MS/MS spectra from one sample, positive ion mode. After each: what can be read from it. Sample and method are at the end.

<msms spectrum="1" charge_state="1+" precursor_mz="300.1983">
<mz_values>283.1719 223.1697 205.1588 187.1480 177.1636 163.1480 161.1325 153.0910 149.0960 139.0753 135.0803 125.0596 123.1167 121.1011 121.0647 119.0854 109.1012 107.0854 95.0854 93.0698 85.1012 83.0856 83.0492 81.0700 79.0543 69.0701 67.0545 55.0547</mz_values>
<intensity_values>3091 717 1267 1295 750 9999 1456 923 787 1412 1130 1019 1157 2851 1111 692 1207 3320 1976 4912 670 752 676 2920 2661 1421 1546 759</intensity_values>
<ann>"C16H27O2S+ (NH3 lost)" "C14H23O2+ (C2H7NS lost)" "C14H21O+ (C2H9NOS lost)" "C14H19+" "C13H21+" "C12H19+" "C12H17+" "C9H13O2+" "C10H13O+" "C8H11O2+" "C9H11O+" "C7H9O2+" "C9H15+" "C9H13+" "C8H9O+" "C9H11+" "C8H13+" "C8H11+" "C7H11+" "C7H9+" "C6H13+" "C6H11+" "C5H7O+" "C6H9+" "C6H7+" "C5H9+" "C5H7+" "C4H7+"</ann>
</msms>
The ion is C16H30NO2S+. RT 289 s.

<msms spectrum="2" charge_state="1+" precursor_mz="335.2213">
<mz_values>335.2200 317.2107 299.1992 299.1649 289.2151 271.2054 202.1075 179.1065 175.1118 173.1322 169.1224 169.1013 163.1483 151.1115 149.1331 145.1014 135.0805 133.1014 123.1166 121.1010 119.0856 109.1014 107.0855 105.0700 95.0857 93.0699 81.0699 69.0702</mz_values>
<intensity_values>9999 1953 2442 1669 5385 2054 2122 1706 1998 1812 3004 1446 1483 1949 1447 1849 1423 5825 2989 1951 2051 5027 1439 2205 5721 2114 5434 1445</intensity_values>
<ann>"precursor" "C20H29O3+ (H2O lost)" "" "" "C19H29O2+ (CH2O2 lost)" "C19H27O+ (CH2O2 + H2O lost)" "" "C11H15O2+" "C12H15O+" "C13H17+" "C10H17O2+" "C13H13+" "C12H19+" "C10H15O+" "C11H17+" "C11H13+" "C9H11O+" "C10H13+" "C9H15+" "C9H13+" "C9H11+" "C8H13+" "C8H11+" "C8H9+" "C7H11+" "C7H9+" "C6H9+" "C5H9+"</ann>
</msms>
The ion is C20H31O4+. RT 289 s.

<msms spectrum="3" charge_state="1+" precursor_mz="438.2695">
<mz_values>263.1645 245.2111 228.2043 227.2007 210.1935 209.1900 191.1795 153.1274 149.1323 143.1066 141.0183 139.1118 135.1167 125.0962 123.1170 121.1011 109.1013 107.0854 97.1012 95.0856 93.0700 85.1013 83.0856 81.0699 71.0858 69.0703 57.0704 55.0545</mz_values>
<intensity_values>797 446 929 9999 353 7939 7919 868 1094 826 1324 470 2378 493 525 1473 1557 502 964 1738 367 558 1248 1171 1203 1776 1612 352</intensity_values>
<ann>"" "C14H29O3+" "" "C14H27O2+" "" "C14H25O+" "C14H23+" "C10H17O+" "C11H17+" "C8H15O2+" "C6H5O4+" "C9H15O+" "C10H15+" "C8H13O+" "C9H15+" "C9H13+" "C8H13+" "C8H11+" "C7H13+" "C7H11+" "" "C6H13+" "C6H11+" "C6H9+" "C5H11+" "C5H9+" "C4H9+" ""</ann>
</msms>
C20H40NO9+; most likely C20H36O9 as [M+NH4]+. No structure assigned. Class: Fatty Acyls. RT 291 s.

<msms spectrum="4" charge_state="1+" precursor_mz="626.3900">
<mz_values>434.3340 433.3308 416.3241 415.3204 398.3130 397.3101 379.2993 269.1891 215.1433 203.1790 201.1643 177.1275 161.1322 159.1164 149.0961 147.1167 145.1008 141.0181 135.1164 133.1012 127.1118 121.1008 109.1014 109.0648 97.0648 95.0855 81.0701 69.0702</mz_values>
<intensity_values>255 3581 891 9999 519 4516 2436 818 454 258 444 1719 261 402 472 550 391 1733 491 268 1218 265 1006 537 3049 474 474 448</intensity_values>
<ann>"" "C27H45O4+" "" "C27H43O3+" "" "C27H41O2+" "" "C19H25O+" "C15H19O+" "" "C15H21+" "C12H17O+" "" "C12H15+" "C10H13O+" "C11H15+" "" "C6H5O4+" "C10H15+" "" "C8H15O+" "" "C8H13+" "C7H9O+" "C6H9O+" "C7H11+" "C6H9+" "C5H9+"</ann>
</msms>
C33H56NO10+; most likely C33H52O10 as [M+NH4]+. No structure assigned. Class: Steroids and steroid derivatives. RT 292 s.

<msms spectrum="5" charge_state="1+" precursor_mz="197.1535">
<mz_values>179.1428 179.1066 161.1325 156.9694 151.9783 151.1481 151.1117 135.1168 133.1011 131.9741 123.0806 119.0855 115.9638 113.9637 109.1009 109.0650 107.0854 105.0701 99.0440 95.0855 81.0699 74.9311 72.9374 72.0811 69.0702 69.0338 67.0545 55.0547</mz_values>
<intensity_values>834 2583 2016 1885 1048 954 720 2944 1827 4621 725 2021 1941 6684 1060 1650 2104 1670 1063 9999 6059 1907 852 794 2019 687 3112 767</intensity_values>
<ann>"C12H19O+ (H2O lost)" "" "C12H17+ (2 H2O lost)" "" "" "C11H19+ (CH2O2 lost)" "C10H15O+ (C2H6O lost)" "C10H15+ (C2H6O2 lost)" "C10H13+ (C2H8O2 lost)" "" "C8H11O+ (C4H10O lost)" "C9H11+ (C3H10O2 lost)" "" "" "C8H13+ (C4H8O2 lost)" "C7H9O+ (C5H12O lost)" "C8H11+ (C4H10O2 lost)" "C8H9+ (C4H12O2 lost)" "C5H7O2+ (C7H14 lost)" "C7H11+" "C6H9+" "" "" "" "C5H9+" "C4H5O+" "C5H7+" "C4H7+"</ann>
</msms>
The ion is C12H21O2+. RT 292 s.

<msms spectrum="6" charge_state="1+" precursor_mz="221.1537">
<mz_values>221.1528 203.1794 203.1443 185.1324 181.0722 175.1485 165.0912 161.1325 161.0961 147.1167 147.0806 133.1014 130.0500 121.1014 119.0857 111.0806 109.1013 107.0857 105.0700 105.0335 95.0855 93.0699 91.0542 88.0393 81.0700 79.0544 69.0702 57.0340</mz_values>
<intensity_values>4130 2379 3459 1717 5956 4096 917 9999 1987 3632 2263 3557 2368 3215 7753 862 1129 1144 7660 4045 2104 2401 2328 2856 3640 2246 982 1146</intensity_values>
<ann>"precursor" "" "" "C14H17+ (2 H2O lost)" "" "C13H19+ (CH2O2 lost)" "C10H13O2+ (C4H8 lost)" "C12H17+ (C2H4O2 lost)" "C11H13O+ (C3H8O lost)" "C11H15+ (C3H6O2 lost)" "C10H11O+ (C4H10O lost)" "C10H13+ (C4H8O2 lost)" "" "C9H13+" "C9H11+" "C7H11O+" "C8H13+" "C8H11+" "C8H9+" "C7H5O+" "C7H11+" "C7H9+" "C7H7+" "" "C6H9+" "C6H7+" "C5H9+" "C3H5O+"</ann>
</msms>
The ion is C14H21O2+. RT 293 s.

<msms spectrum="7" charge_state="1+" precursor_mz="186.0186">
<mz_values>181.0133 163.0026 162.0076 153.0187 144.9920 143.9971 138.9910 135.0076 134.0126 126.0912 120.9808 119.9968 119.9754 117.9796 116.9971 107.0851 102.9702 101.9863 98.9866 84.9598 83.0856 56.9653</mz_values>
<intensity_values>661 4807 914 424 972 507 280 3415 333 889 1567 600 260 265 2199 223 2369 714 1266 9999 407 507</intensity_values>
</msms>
No confident match or formula. RT 293 s.

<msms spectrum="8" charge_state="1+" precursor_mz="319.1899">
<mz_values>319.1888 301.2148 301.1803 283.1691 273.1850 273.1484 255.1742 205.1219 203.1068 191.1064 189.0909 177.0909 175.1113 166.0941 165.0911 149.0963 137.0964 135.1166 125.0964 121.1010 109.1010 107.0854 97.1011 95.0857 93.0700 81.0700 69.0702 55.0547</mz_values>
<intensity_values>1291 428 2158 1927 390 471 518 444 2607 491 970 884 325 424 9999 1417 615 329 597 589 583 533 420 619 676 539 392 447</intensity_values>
<ann>"precursor" "" "C19H25O3+ (H2O lost)" "C19H23O2+ (2 H2O lost)" "" "C17H21O3+ (C2H6O lost)" "C18H23O+ (CH2O2 + H2O lost)" "C13H17O2+" "C13H15O2+" "C12H15O2+" "C12H13O2+" "C11H13O2+" "" "" "C10H13O2+" "C10H13O+" "C9H13O+" "" "C8H13O+" "C9H13+" "C8H13+" "C8H11+" "C7H13+" "C7H11+" "C7H9+" "C6H9+" "" "C4H7+"</ann>
</msms>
The ion is C19H27O4+. RT 293 s.

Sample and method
Sample origin: Homo sapiens
Acquired on: Q Exactive
Material: urine
Method: C18 RP-UHPLC, positive mode, Q Exactive
Study: IIN - Seed Urine Data
MassIVE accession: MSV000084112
